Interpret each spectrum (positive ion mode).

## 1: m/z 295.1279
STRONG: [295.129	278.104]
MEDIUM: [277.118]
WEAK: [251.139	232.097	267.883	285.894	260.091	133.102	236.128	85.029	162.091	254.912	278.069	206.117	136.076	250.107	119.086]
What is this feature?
Likely formula C14H18N2O5 ([M+H]+, ion C14H19N2O5+). tR 94 s.
Annotated peaks: 85.029 = C4H5O2+ | 119.086 = C9H11+ | 133.102 = C10H13+ | 136.076 = C8H10NO+ | 162.091 = C10H12NO+ | 206.117 = C12H16NO2+ (C2H3NO3 lost) | 232.097 = C13H14NO3+ (CH5NO2 lost) | 236.128 = C13H18NO3+ (CHNO2 lost) | 250.107 = C13H16NO4+ (CH3NO lost) | 251.139 = C13H19N2O3+ (CO2 lost) | 260.091 = C14H14NO4+ (H2O + NH3 lost) | 277.118 = C14H17N2O4+ (H2O lost) | 278.104 = C14H16NO5+ (NH3 lost) | 295.129 = C14H19N2O5+ (precursor)
Candidates for C14H18N2O5 [M+H]+, with the chance of each: NC(=O)CCC(NC(Cc1ccccc1)C(=O)O)C(=O)O, p=0.14 | Aspartame, COC(=O)C(Cc1ccccc1)NC(=O)C(N)CC(=O)O, p=0.05 | not listed, p=0.81

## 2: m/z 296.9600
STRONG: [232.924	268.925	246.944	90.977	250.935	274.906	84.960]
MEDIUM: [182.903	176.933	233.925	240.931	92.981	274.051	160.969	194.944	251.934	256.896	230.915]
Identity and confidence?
Not annotated. tR 36 s.

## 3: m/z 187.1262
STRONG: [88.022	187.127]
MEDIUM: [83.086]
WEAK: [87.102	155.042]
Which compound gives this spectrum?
Likely formula C9H18N2S ([M+H]+, ion C9H19N2S+). tR 19 s.
Annotated peaks: 83.086 = C6H11+ | 88.022 = C3H6NS+ (C6H13N lost) | 187.127 = C9H19N2S+ (precursor)
Candidates for C9H18N2S [M+H]+, with the chance of each: 3-cyclohexyl-1,1-dimethylthiourea, CN(C)C(=S)NC1CCCCC1, p=0.18 | 3-butyl-2,3,6,7-tetrahydro-1,4-thiazepin-5-amine, CCCCC1CSCCC(N)=N1, p=0.05 | not listed, p=0.77

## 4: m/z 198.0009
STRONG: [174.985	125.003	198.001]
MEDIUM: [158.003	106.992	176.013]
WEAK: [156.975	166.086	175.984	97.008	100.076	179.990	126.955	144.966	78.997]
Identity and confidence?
Unassigned. tR 102 s.

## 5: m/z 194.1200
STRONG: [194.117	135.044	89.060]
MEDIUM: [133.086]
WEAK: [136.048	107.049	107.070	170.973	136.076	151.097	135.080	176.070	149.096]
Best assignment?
Ion formula C11H16NO2+; adduct and structure open. tR 95 s.
Annotated peaks: 107.049 = C7H7O+ (C4H9NO lost) | 135.044 = C8H7O2+ (C3H9N lost) | 194.117 = C11H16NO2+ (precursor)

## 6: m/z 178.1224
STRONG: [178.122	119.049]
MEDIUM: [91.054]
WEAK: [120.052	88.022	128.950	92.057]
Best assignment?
Ion formula C11H16NO+; adduct and structure open. tR 99 s.
Annotated peaks: 91.054 = C7H7+ (C4H9NO lost) | 119.049 = C8H7O+ (C3H9N lost) | 178.122 = C11H16NO+ (precursor)

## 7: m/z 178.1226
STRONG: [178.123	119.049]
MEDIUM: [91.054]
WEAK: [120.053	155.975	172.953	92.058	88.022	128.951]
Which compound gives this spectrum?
Ion formula C11H16NO+; adduct and structure open. tR 31 s.
Annotated peaks: 91.054 = C7H7+ (C4H9NO lost) | 119.049 = C8H7O+ (C3H9N lost) | 178.123 = C11H16NO+ (precursor)

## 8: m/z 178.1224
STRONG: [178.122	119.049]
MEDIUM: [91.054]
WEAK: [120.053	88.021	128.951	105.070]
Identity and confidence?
Ion formula C11H16NO+; adduct and structure open. tR 88 s.
Annotated peaks: 91.054 = C7H7+ (C4H9NO lost) | 119.049 = C8H7O+ (C3H9N lost) | 178.122 = C11H16NO+ (precursor)

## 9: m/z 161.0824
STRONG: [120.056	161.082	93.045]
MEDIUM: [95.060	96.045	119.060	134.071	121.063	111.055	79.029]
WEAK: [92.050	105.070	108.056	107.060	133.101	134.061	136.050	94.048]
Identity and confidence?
Ion formula C8H9N4+; adduct and structure open. tR 29 s.
Annotated peaks: 79.029 = C4H3N2+ (C4H6N2 lost) | 92.050 = C6H6N+ (C2H3N3 lost) | 93.045 = C5H5N2+ (C3H4N2 lost) | 95.060 = C5H7N2+ (C3H2N2 lost) | 108.056 = C5H6N3+ (C3H3N lost) | 119.060 = C7H7N2+ (CH2N2 lost) | 120.056 = C6H6N3+ (C2H3N lost) | 121.063 = C6H7N3+• | 134.071 = C7H8N3+ (HCN lost) | 161.082 = C8H9N4+ (precursor)

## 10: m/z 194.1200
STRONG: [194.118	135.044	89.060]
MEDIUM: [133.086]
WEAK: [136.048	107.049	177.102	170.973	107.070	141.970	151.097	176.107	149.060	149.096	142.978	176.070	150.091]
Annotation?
Ion formula C11H16NO2+; adduct and structure open. tR 73 s.
Annotated peaks: 107.049 = C7H7O+ (C4H9NO lost) | 135.044 = C8H7O2+ (C3H9N lost) | 194.118 = C11H16NO2+ (precursor)

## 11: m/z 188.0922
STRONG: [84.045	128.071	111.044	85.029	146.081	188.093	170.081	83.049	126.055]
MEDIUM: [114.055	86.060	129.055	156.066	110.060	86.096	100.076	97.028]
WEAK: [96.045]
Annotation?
Ion formula C8H14NO4+; adduct and structure open. tR 64 s.
Annotated peaks: 83.049 = C5H7O+ | 84.045 = C4H6NO+ | 85.029 = C4H5O2+ | 86.060 = C4H8NO+ | 86.096 = C5H12N+ | 96.045 = C5H6NO+ (C3H8O3 lost) | 97.028 = C5H5O2+ (C3H9NO2 lost) | 100.076 = C5H10NO+ (C3H4O3 lost) | 110.060 = C6H8NO+ (C2H6O3 lost) | 111.044 = C6H7O2+ (C2H7NO2 lost) | 114.055 = C5H8NO2+ (C3H6O2 lost) | 126.055 = C6H8NO2+ (C2H6O2 lost) | 128.071 = C6H10NO2+ (C2H4O2 lost) | 129.055 = C6H9O3+ (C2H5NO lost) | 146.081 = C6H12NO3+ (C2H2O lost) | 156.066 = C7H10NO3+ (CH4O lost) | 170.081 = C8H12NO3+ (H2O lost) | 188.093 = C8H14NO4+ (precursor)

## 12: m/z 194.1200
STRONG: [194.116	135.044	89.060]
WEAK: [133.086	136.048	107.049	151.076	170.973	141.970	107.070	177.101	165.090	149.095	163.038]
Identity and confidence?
Ion formula C11H16NO2+; adduct and structure open. tR 83 s.
Annotated peaks: 107.049 = C7H7O+ (C4H9NO lost) | 135.044 = C8H7O2+ (C3H9N lost) | 151.076 = C9H11O2+ (C2H5N lost) | 194.116 = C11H16NO2+ (precursor)

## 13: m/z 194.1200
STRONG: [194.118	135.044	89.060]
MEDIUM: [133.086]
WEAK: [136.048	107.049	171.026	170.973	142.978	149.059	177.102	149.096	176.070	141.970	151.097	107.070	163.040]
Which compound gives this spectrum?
Ion formula C11H16NO2+; adduct and structure open. tR 67 s.
Annotated peaks: 107.049 = C7H7O+ (C4H9NO lost) | 135.044 = C8H7O2+ (C3H9N lost) | 149.059 = C9H9O2+ (C2H7N lost) | 194.118 = C11H16NO2+ (precursor)

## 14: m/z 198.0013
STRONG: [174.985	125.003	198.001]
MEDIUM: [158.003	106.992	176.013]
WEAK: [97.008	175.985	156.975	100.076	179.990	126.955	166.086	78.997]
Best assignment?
No annotation. tR 80 s.

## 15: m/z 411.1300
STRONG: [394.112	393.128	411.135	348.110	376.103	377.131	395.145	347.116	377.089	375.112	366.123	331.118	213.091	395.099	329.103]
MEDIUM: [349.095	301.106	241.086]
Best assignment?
No annotation. tR 41 s.

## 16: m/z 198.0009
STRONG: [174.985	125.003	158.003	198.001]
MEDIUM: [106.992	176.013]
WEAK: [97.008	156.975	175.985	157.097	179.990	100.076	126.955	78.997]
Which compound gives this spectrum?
Unknown. tR 68 s.

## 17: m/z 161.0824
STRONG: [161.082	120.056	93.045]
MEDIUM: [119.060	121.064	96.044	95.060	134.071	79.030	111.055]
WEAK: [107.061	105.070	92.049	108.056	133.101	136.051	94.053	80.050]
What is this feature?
Ion formula C8H9N4+; adduct and structure open. tR 24 s.
Annotated peaks: 79.030 = C4H3N2+ (C4H6N2 lost) | 92.049 = C6H6N+ (C2H3N3 lost) | 93.045 = C5H5N2+ (C3H4N2 lost) | 95.060 = C5H7N2+ (C3H2N2 lost) | 107.061 = C6H7N2+ (C2H2N2 lost) | 108.056 = C5H6N3+ (C3H3N lost) | 119.060 = C7H7N2+ (CH2N2 lost) | 120.056 = C6H6N3+ (C2H3N lost) | 121.064 = C6H7N3+• | 134.071 = C7H8N3+ (HCN lost) | 161.082 = C8H9N4+ (precursor)

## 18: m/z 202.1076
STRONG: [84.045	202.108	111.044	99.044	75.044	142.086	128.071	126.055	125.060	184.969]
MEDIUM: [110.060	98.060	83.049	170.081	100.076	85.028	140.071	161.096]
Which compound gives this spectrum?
Ion formula C9H16NO4+; adduct and structure open. tR 82 s.
Annotated peaks: 75.044 = C3H7O2+ | 83.049 = C5H7O+ | 84.045 = C4H6NO+ | 85.028 = C4H5O2+ | 98.060 = C5H8NO+ | 99.044 = C5H7O2+ | 100.076 = C5H10NO+ | 110.060 = C6H8NO+ (C3H8O3 lost) | 111.044 = C6H7O2+ (C3H9NO2 lost) | 125.060 = C7H9O2+ (C2H7NO2 lost) | 126.055 = C6H8NO2+ (C3H8O2 lost) | 128.071 = C6H10NO2+ (C3H6O2 lost) | 140.071 = C7H10NO2+ (C2H6O2 lost) | 142.086 = C7H12NO2+ (C2H4O2 lost) | 170.081 = C8H12NO3+ (CH4O lost) | 202.108 = C9H16NO4+ (precursor)

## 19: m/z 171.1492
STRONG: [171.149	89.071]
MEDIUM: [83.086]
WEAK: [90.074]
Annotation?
Likely formula C9H18N2O ([M+H]+, ion C9H19N2O+). tR 24 s.
Annotated peaks: 83.086 = C6H11+ (C3H8N2O lost) | 89.071 = C3H9N2O+ (C6H10 lost) | 171.149 = C9H19N2O+ (precursor)
Candidates for C9H18N2O [M+H]+, with the chance of each: 1-Cyclohexyl-3-ethylurea, CCNC(=O)NC1CCCCC1, p=0.18 | 3-Cyclohexyl-1,1-dimethylurea, CN(C)C(=O)NC1CCCCC1, p=0.05 | not listed, p=0.77

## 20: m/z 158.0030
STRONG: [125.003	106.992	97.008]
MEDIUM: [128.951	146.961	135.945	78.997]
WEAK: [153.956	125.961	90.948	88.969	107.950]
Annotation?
No confident match or formula. tR 72 s.

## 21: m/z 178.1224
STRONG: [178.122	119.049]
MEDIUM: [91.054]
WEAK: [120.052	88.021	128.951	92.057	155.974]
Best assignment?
Ion formula C11H16NO+; adduct and structure open. tR 94 s.
Annotated peaks: 91.054 = C7H7+ (C4H9NO lost) | 119.049 = C8H7O+ (C3H9N lost) | 178.122 = C11H16NO+ (precursor)

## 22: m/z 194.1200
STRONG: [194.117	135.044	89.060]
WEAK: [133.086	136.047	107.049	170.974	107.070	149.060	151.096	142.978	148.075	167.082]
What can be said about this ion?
Ion formula C11H16NO2+; adduct and structure open. tR 89 s.
Annotated peaks: 107.049 = C7H7O+ (C4H9NO lost) | 135.044 = C8H7O2+ (C3H9N lost) | 194.117 = C11H16NO2+ (precursor)

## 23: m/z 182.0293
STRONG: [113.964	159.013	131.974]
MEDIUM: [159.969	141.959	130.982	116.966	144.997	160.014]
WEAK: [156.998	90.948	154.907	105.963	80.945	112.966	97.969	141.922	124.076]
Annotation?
No confident match or formula. tR 44 s.

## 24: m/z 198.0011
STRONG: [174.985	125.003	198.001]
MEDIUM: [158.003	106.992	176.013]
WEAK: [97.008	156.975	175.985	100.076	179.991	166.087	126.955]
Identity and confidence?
No annotation. tR 86 s.

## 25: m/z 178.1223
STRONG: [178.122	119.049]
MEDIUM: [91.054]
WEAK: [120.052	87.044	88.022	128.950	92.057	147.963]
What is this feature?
Ion formula C11H16NO+; adduct and structure open. tR 77 s.
Annotated peaks: 91.054 = C7H7+ (C4H9NO lost) | 119.049 = C8H7O+ (C3H9N lost) | 178.122 = C11H16NO+ (precursor)

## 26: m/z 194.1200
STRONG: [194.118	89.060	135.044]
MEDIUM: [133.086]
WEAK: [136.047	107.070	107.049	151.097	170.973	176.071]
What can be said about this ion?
Ion formula C11H16NO2+; adduct and structure open. tR 100 s.
Annotated peaks: 107.049 = C7H7O+ (C4H9NO lost) | 135.044 = C8H7O2+ (C3H9N lost) | 194.118 = C11H16NO2+ (precursor)

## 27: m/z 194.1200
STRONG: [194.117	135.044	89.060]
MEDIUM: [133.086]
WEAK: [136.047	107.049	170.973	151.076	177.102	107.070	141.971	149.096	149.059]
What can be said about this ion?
Ion formula C11H16NO2+; adduct and structure open. tR 78 s.
Annotated peaks: 107.049 = C7H7O+ (C4H9NO lost) | 135.044 = C8H7O2+ (C3H9N lost) | 151.076 = C9H11O2+ (C2H5N lost) | 194.117 = C11H16NO2+ (precursor)

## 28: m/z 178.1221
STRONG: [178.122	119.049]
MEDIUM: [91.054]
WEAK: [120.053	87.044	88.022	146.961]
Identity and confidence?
Ion formula C11H16NO+; adduct and structure open. tR 83 s.
Annotated peaks: 91.054 = C7H7+ (C4H9NO lost) | 119.049 = C8H7O+ (C3H9N lost) | 178.122 = C11H16NO+ (precursor)

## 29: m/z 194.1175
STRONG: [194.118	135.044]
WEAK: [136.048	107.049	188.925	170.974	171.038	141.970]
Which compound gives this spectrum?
Ion formula C11H16NO2+; adduct and structure open. tR 30 s.
Annotated peaks: 107.049 = C7H7O+ (C4H9NO lost) | 135.044 = C8H7O2+ (C3H9N lost) | 194.118 = C11H16NO2+ (precursor)

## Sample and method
Source given for the study: environmental samples
MS platform: Q Exactive
Preparation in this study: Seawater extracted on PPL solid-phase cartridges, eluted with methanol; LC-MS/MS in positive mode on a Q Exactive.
Material: seawater dissolved organic matter
Method: positive mode
Extract: PPL solid-phase extraction
Study: Marine DOM Hawaii K-Bay Survey
Tags: DOM, K-Bay, Hawaii, Environmental Metabolomics
